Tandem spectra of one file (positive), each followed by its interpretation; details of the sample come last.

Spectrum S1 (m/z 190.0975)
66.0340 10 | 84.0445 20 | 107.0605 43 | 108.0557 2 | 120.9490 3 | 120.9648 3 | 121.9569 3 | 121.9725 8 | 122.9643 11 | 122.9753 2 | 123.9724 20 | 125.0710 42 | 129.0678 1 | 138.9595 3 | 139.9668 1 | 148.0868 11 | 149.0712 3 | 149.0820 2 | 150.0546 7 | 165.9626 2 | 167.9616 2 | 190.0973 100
Likely formula C10H11N3O ([M+H]+, ion C10H12N3O+). Confidence 0.92. Observed at 6.8 min.
Structure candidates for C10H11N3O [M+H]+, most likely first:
  Cc1cc(C)n2c(=O)cc(C)nc2n1 (in silico) (20%)
  something else (80%)
Annotated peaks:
  190.0973 precursor
  149.0712 C8H9N2O+ (loss of C2H3N)
  148.0868 C8H10N3+ (loss of C2H2O)
  125.0710 C6H9N2O+ (loss of C4H3N)
  107.0605 C6H7N2+ (loss of C4H5NO)
  84.0445 C4H6NO+
  66.0340 C4H4N+

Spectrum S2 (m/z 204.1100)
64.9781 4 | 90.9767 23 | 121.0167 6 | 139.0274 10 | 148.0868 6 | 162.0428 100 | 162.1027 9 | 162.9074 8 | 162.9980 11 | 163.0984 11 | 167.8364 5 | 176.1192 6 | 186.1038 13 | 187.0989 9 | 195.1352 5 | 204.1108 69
No confident match or formula. Observed at 7.3 min.

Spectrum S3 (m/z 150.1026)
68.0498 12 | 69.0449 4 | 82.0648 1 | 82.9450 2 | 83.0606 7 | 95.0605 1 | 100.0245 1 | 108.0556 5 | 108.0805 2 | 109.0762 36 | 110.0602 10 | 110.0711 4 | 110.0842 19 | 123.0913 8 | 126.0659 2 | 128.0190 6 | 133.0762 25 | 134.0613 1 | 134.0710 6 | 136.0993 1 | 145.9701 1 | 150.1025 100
Ion formula C8H12N3+; adduct and structure open. Confidence 0.99. Observed at 7.2 min.
Annotated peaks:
  150.1025 precursor
  134.0710 C7H8N3+ (loss of CH4)
  133.0762 C8H9N2+ (loss of NH3)
  123.0913 C7H11N2+ (loss of HCN)
  110.0711 C5H8N3+ (loss of C3H4)
  109.0762 C6H9N2+ (loss of C2H3N)
  108.0805 C7H10N+ (loss of CH2N2)
  108.0556 C5H6N3+ (loss of C3H6)
  83.0606 C4H7N2+ (loss of C4H5N)
  69.0449 C3H5N2+ (loss of C5H7N)
  68.0498 C4H6N+ (loss of C4H6N2)

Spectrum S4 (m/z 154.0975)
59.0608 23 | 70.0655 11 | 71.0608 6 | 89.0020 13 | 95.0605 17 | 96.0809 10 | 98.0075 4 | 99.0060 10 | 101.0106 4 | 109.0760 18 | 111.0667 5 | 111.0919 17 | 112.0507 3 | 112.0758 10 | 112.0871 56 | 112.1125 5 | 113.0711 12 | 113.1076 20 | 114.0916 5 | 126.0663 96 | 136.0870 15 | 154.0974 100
Ion formula C7H12N3O+; adduct and structure open. Confidence 1.00. Observed at 7.3 min.
Annotated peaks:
  154.0974 precursor
  136.0870 C7H10N3+ (loss of H2O)
  126.0663 C5H8N3O+ (loss of C2H4)
  114.0916 C6H12NO+ (loss of CN2)
  113.0711 C5H9N2O+ (loss of C2H3N)
  112.0871 C5H10N3+ (loss of C2H2O)
  112.0758 C6H10NO+ (loss of CH2N2)
  111.0919 C6H11N2+ (loss of HNCO)
  109.0760 C6H9N2+ (loss of CH3NO)
  96.0809 C6H10N+ (loss of CH2N2O)
  95.0605 C5H7N2+ (loss of C2H5NO)
  71.0608 C3H7N2+ (loss of C4H5NO)
  70.0655 C4H8N+ (loss of C3H4N2O)
  59.0608 C2H7N2+ (loss of C5H5NO)

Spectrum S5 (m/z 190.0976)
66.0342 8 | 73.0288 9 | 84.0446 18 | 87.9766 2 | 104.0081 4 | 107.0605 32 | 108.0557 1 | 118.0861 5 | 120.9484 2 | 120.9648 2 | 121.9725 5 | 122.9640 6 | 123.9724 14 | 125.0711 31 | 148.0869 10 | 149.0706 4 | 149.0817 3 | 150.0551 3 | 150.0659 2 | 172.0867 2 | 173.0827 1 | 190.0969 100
Likely formula C10H11N3O ([M+H]+, ion C10H12N3O+). Confidence 0.90. Observed at 7.0 min.
Structure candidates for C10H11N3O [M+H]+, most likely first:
  Cc1cc(C)n2c(=O)cc(C)nc2n1 (in silico) (20%)
  something else (80%)
Annotated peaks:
  190.0969 precursor
  172.0867 C10H10N3+ (loss of H2O)
  150.0659 C7H8N3O+ (loss of C3H4)
  149.0706 C8H9N2O+ (loss of C2H3N)
  148.0869 C8H10N3+ (loss of C2H2O)
  125.0711 C6H9N2O+ (loss of C4H3N)
  108.0557 C5H6N3+ (loss of C5H6O)
  107.0605 C6H7N2+ (loss of C4H5NO)
  84.0446 C4H6NO+
  66.0342 C4H4N+

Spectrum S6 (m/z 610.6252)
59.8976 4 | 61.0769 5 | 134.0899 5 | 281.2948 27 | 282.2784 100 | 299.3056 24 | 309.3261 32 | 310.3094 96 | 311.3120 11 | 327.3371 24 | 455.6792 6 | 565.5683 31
Ion formula C38H80N3O2+; adduct and structure open. Another ion of the same compound would help confirm this. Confidence 0.94. Observed at 7.1 min.
Annotated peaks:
  565.5683 C36H73N2O2+ (loss of C2H7N)
  327.3371 C20H43N2O+
  310.3094 C20H40NO+
  309.3261 C20H41N2+
  299.3056 C18H39N2O+
  282.2784 C18H36NO+
  281.2948 C18H37N2+
  61.0769 C2H9N2+

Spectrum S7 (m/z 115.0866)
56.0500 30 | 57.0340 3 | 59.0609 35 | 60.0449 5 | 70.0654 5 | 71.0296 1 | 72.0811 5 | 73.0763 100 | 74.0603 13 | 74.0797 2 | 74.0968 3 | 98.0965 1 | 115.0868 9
Likely formula C5H10N2O ([M+H]+, ion C5H11N2O+). Confidence 0.90. Observed at 7.4 min.
Structure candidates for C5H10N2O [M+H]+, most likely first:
  N-(1-aminopropylidene)acetamide, CCC(N)=NC(C)=O (11%)
  N-ethanimidoyl-N-methylacetamide, CC(=N)N(C)C(C)=O (5%)
  something else (84%)
Annotated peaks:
  115.0868 precursor
  74.0603 C3H8NO+ (loss of C2H3N)
  73.0763 C3H9N2+ (loss of C2H2O)
  72.0811 C4H10N+ (loss of HNCO)
  70.0654 C4H8N+ (loss of CH3NO)
  60.0449 C2H6NO+ (loss of C3H5N)
  59.0609 C2H7N2+ (loss of C3H4O)
  56.0500 C3H6N+ (loss of C2H5NO)

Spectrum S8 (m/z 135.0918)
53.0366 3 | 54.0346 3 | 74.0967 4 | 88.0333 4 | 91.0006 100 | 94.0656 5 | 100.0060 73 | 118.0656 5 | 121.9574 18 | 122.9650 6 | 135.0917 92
Unassigned. Observed at 6.9 min.

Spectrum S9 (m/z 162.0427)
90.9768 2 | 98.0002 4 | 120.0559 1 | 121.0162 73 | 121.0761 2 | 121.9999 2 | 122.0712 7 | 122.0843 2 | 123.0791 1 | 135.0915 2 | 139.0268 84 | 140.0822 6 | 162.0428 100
Unknown. Observed at 7.1 min.

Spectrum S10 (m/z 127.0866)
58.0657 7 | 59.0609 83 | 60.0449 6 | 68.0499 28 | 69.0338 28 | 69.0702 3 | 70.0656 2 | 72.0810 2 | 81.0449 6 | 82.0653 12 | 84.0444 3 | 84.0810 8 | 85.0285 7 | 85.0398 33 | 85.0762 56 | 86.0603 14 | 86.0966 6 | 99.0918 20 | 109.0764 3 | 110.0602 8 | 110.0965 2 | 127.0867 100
Likely formula C6H10N2O ([M+H]+, ion C6H11N2O+). Confidence 0.92. Observed at 7.2 min.
Structure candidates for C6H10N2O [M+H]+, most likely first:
  2,4-dimethyl-4,5-dihydro-1H-pyrimidin-6-one, CC1=NC(C)CC(=O)N1 (45%)
  2-methyl-1,4,5,6-tetrahydro-1,3-diazepin-7-one, CC1=NCCCC(=O)N1 (6%)
  something else (49%)
Annotated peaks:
  127.0867 precursor
  110.0602 C6H8NO+ (loss of NH3)
  99.0918 C5H11N2+ (loss of CO)
  86.0603 C4H8NO+ (loss of C2H3N)
  85.0762 C4H9N2+ (loss of C2H2O)
  85.0398 C3H5N2O+ (loss of C3H6)
  84.0810 C5H10N+ (loss of HNCO)
  82.0653 C5H8N+ (loss of CH3NO)
  81.0449 C4H5N2+ (loss of C2H6O)
  69.0338 C4H5O+ (loss of C2H6N2)
  68.0499 C4H6N+ (loss of C2H5NO)
  60.0449 C2H6NO+ (loss of C4H5N)
  59.0609 C2H7N2+ (loss of C4H4O)
  58.0657 C3H8N+ (loss of C3H3NO)

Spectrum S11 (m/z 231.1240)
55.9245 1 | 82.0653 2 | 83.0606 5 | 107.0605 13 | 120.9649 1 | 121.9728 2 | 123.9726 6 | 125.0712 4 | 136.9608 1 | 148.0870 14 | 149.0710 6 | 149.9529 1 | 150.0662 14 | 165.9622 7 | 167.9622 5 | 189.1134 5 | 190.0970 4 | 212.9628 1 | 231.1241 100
Ion formula C12H15N4O+; adduct and structure open. Confidence 0.97. Observed at 6.7 min.
Annotated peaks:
  231.1241 precursor
  190.0970 C10H12N3O+ (loss of C2H3N)
  189.1134 C10H13N4+ (loss of C2H2O)
  150.0662 C7H8N3O+ (loss of C5H7N)
  149.0710 C8H9N2O+ (loss of C4H6N2)
  148.0870 C8H10N3+ (loss of C4H5NO)
  125.0712 C6H9N2O+
  107.0605 C6H7N2+
  83.0606 C4H7N2+
  82.0653 C5H8N+

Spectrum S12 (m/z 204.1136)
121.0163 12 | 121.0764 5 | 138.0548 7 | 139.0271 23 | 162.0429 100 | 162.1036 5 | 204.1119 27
Not annotated. Observed at 7.0 min.

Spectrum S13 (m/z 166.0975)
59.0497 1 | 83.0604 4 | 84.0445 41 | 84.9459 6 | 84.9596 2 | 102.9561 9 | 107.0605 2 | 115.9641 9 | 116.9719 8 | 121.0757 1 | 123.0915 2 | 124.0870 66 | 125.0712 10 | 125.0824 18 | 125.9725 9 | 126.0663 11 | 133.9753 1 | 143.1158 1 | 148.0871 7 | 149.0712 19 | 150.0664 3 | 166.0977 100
Ion formula C8H12N3O+; adduct and structure open. Confidence 1.00. Observed at 6.4 min.
Annotated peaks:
  166.0977 precursor
  149.0712 C8H9N2O+ (loss of NH3)
  148.0871 C8H10N3+ (loss of H2O)
  126.0663 C5H8N3O+ (loss of C3H4)
  125.0712 C6H9N2O+ (loss of C2H3N)
  124.0870 C6H10N3+ (loss of C2H2O)
  84.0445 C4H6NO+ (loss of C4H6N2)
  83.0604 C4H7N2+ (loss of C4H5NO)

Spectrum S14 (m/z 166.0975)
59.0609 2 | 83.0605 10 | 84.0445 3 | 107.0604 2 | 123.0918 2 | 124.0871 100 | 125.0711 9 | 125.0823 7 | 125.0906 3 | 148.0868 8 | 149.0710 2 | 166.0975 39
Likely formula C8H11N3O ([M+H]+, ion C8H12N3O+). Confidence 0.89. Observed at 7.3 min.
Structure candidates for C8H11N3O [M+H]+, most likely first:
  N-(2,5-dimethylpyrimidin-4-yl)acetamide, CC(=O)Nc1nc(C)ncc1C (in silico) (9%)
  CC(=O)Nc1cnc(C)nc1C (in silico) (4%)
  CC(=O)Nc1nc(C)cnc1C (in silico) (4%)
  something else (83%)
Annotated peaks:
  166.0975 precursor
  148.0868 C8H10N3+ (loss of H2O)
  125.0711 C6H9N2O+ (loss of C2H3N)
  124.0871 C6H10N3+ (loss of C2H2O)
  83.0605 C4H7N2+ (loss of C4H5NO)

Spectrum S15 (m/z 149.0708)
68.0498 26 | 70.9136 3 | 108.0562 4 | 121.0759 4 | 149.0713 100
Likely formula C8H8N2O ([M+H]+, ion C8H9N2O+). Confidence 0.93. Observed at 6.5 min.
Structure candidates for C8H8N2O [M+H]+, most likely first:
  3-(4-methylpyrimidin-2-yl)prop-2-yn-1-ol, Cc1ccnc(C#CCO)n1 (9%)
  3-amino-4,5-bis(ethenyl)pyrrol-2-one, C=CC1=NC(=O)C(N)=C1C=C (5%)
  2-(3-cyclopropyl-1,2-oxazol-5-yl)acetonitrile, N#CCc1cc(C2CC2)no1 (5%)
  something else (81%)
Annotated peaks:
  149.0713 precursor
  121.0759 C7H9N2+ (loss of CO)
  108.0562 C7H8O+•
  68.0498 C4H6N+ (loss of C4H3NO)

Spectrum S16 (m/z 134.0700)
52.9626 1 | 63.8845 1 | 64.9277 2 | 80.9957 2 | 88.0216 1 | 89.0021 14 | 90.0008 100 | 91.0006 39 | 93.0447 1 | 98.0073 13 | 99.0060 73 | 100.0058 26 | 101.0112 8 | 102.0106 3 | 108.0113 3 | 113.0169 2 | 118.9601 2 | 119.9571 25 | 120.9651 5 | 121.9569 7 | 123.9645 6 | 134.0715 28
Unknown. Observed at 7.0 min.

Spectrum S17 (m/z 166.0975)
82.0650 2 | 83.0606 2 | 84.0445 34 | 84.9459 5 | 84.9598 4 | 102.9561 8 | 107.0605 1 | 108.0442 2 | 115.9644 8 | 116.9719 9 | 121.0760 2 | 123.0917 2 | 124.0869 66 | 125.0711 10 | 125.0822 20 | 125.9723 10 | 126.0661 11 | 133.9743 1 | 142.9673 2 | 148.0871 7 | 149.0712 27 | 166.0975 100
Ion formula C8H12N3O+; adduct and structure open. Confidence 1.00. Observed at 6.6 min.
Annotated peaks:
  166.0975 precursor
  149.0712 C8H9N2O+ (loss of NH3)
  148.0871 C8H10N3+ (loss of H2O)
  126.0661 C5H8N3O+ (loss of C3H4)
  125.0711 C6H9N2O+ (loss of C2H3N)
  124.0869 C6H10N3+ (loss of C2H2O)
  84.0445 C4H6NO+ (loss of C4H6N2)

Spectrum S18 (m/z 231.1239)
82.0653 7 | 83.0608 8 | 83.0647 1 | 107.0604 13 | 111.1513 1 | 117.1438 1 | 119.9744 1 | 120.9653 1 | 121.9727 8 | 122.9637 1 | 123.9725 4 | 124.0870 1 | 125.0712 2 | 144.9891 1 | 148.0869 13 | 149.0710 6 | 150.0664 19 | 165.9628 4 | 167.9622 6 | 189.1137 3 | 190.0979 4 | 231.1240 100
Likely formula C12H14N4O ([M+H]+, ion C12H15N4O+). Confidence 0.95. Observed at 6.5 min.
Structure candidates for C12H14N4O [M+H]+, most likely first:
  Cc1cc(-n2c(C)nc(C)cc2=O)nc(C)n1 (in silico) (6%)
  Cc1cc(N2N=C(C3CC3)CC2=O)nc(C)n1 (4%)
  something else (90%)
Annotated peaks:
  231.1240 precursor
  190.0979 C10H12N3O+ (loss of C2H3N)
  189.1137 C10H13N4+ (loss of C2H2O)
  150.0664 C7H8N3O+ (loss of C5H7N)
  149.0710 C8H9N2O+ (loss of C4H6N2)
  148.0869 C8H10N3+ (loss of C4H5NO)
  125.0712 C6H9N2O+
  124.0870 C6H10N3+
  107.0604 C6H7N2+
  83.0608 C4H7N2+
  82.0653 C5H8N+

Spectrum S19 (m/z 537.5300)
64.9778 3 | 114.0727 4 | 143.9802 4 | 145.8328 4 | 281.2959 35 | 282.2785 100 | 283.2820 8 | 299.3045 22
Unknown. Observed at 7.2 min.

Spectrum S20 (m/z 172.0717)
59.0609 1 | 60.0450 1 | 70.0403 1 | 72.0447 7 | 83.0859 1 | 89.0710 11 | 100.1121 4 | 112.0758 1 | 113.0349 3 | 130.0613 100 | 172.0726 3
Likely formula C6H9N3O3 ([M+H]+, ion C6H10N3O3+). Confidence 0.97. Observed at 7.0 min.
Structure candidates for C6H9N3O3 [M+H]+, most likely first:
  CC(=O)NC1CNC(=O)NC1=O (in silico) (9%)
  N-(4-methyl-2,5-dioxoimidazolidin-4-yl)acetamide, CC(=O)NC1(C)NC(=O)NC1=O (8%)
  N-[(2,5-dioxoimidazolidin-4-yl)methyl]acetamide, CC(=O)NCC1NC(=O)NC1=O (7%)
  N-(3-methyl-2,5-dioxoimidazolidin-4-yl)acetamide, CC(=O)NC1C(=O)NC(=O)N1C (5%)
  something else (71%)
Annotated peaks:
  172.0726 precursor
  130.0613 C4H8N3O2+ (loss of C2H2O)
  89.0710 C3H9N2O+ (loss of C3HNO2)
  72.0447 C3H6NO+

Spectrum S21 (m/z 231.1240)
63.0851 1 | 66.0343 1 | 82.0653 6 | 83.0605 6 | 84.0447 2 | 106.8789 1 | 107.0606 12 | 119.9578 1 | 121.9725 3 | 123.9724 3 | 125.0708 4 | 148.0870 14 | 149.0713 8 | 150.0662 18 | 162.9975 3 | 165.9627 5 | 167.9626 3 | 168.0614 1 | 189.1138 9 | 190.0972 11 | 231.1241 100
Ion formula C12H15N4O+; adduct and structure open. Confidence 1.00. Observed at 7.1 min.
Annotated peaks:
  231.1241 precursor
  190.0972 C10H12N3O+ (loss of C2H3N)
  189.1138 C10H13N4+ (loss of C2H2O)
  150.0662 C7H8N3O+ (loss of C5H7N)
  149.0713 C8H9N2O+ (loss of C4H6N2)
  148.0870 C8H10N3+ (loss of C4H5NO)
  125.0708 C6H9N2O+
  107.0606 C6H7N2+
  84.0447 C4H6NO+
  83.0605 C4H7N2+
  82.0653 C5H8N+
  66.0343 C4H4N+

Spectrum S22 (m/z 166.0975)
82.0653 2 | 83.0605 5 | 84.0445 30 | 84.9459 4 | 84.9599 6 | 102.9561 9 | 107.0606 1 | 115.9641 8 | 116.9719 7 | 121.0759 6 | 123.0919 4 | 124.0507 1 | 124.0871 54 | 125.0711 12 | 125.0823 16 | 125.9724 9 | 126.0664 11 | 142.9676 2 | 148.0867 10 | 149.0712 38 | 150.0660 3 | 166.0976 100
Ion formula C8H12N3O+; adduct and structure open. Confidence 1.00. Observed at 6.8 min.
Annotated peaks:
  166.0976 precursor
  150.0660 C7H8N3O+ (loss of CH4)
  149.0712 C8H9N2O+ (loss of NH3)
  148.0867 C8H10N3+ (loss of H2O)
  126.0664 C5H8N3O+ (loss of C3H4)
  125.0711 C6H9N2O+ (loss of C2H3N)
  124.0871 C6H10N3+ (loss of C2H2O)
  123.0919 C7H11N2+ (loss of HNCO)
  121.0759 C7H9N2+ (loss of CH3NO)
  84.0445 C4H6NO+ (loss of C4H6N2)
  83.0605 C4H7N2+ (loss of C4H5NO)
  82.0653 C5H8N+ (loss of C3H4N2O)

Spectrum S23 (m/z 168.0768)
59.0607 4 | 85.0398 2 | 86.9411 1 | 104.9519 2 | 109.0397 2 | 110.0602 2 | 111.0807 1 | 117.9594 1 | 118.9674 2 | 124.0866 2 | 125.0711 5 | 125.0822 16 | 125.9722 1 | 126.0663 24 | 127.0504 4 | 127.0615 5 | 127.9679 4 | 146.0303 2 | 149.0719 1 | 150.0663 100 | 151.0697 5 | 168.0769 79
Likely formula C7H9N3O2 ([M+H]+, ion C7H10N3O2+). Confidence 0.96. Observed at 6.6 min.
Structure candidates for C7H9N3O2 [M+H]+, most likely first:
  N-(6-methoxypyrimidin-4-yl)acetamide, COc1cc(NC(C)=O)ncn1 (6%)
  CC(=O)c1c(N)nc(C)[nH]c1=O (in silico) (4%)
  N-(2-methyl-6-oxo-1H-pyrimidin-4-yl)acetamide, CC(=O)Nc1cc(=O)[nH]c(C)n1 (in silico) (3%)
  something else (87%)
Annotated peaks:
  168.0769 precursor
  150.0663 C7H8N3O+ (loss of H2O)
  127.0504 C5H7N2O2+ (loss of C2H3N)
  126.0663 C5H8N3O+ (loss of C2H2O)
  125.0711 C6H9N2O+ (loss of HNCO)
  59.0607 C2H7N2+

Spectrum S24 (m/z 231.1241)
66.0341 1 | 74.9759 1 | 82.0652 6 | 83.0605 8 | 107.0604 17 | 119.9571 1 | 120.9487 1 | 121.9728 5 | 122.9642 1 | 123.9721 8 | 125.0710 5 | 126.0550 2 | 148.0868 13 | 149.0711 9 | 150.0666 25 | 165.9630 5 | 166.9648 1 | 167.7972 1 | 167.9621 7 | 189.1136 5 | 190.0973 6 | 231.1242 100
Likely formula C12H14N4O ([M+H]+, ion C12H15N4O+). Confidence 0.95. Observed at 6.9 min.
Structure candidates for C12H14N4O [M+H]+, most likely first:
  Cc1cc(-n2c(C)nc(C)cc2=O)nc(C)n1 (in silico) (6%)
  Cc1cc(N2N=C(C3CC3)CC2=O)nc(C)n1 (4%)
  something else (90%)
Annotated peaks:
  231.1242 precursor
  190.0973 C10H12N3O+ (loss of C2H3N)
  189.1136 C10H13N4+ (loss of C2H2O)
  150.0666 C7H8N3O+ (loss of C5H7N)
  149.0711 C8H9N2O+ (loss of C4H6N2)
  148.0868 C8H10N3+ (loss of C4H5NO)
  125.0710 C6H9N2O+
  107.0604 C6H7N2+
  83.0605 C4H7N2+
  82.0652 C5H8N+
  66.0341 C4H4N+

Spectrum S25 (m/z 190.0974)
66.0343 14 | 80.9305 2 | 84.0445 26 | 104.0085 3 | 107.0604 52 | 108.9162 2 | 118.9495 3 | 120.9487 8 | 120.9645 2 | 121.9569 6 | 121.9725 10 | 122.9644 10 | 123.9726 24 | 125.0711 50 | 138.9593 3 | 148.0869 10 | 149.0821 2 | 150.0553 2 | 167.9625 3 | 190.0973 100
Likely formula C10H11N3O ([M+H]+, ion C10H12N3O+). Confidence 0.92. Observed at 6.5 min.
Structure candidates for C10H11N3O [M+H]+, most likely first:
  Cc1cc(C)n2c(=O)cc(C)nc2n1 (in silico) (20%)
  something else (80%)
Annotated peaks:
  190.0973 precursor
  148.0869 C8H10N3+ (loss of C2H2O)
  125.0711 C6H9N2O+ (loss of C4H3N)
  107.0604 C6H7N2+ (loss of C4H5NO)
  84.0445 C4H6NO+
  66.0343 C4H4N+

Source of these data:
Source given for the study: environmental samples
Acquired on: Q Exactive
Preparation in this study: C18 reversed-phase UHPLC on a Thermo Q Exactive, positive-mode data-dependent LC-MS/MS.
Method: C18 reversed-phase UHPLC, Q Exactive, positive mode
Data set: EMP 500 Metabolomics
MassIVE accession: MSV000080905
